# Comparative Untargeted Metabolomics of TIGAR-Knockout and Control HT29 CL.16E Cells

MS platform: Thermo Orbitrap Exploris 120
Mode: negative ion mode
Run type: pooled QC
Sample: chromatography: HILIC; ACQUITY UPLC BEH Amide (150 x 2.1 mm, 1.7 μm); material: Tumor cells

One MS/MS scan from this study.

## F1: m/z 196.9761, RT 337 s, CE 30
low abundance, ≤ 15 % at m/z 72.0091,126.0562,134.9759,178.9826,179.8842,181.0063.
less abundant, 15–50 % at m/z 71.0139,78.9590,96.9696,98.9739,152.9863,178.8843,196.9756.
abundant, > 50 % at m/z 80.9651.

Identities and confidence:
F1 (196.9761): Ion C4H5O7S-, likely [M-H]- of C4H6O7S; structure open.
Ranked candidates for C4H6O7S [M-H]-: 43% Sulfosuccinic acid, O=C(O)CC(C(=O)O)S(=O)(=O)O | 57% not listed
Peaks: 71.0139 C3H3O2- | 80.9651 HO3S- | 134.9759 C3H3O4S- loss of CH2O3 | 152.9863 C3H5O5S- loss of CO2 | 196.9756 C4H5O7S- precursor
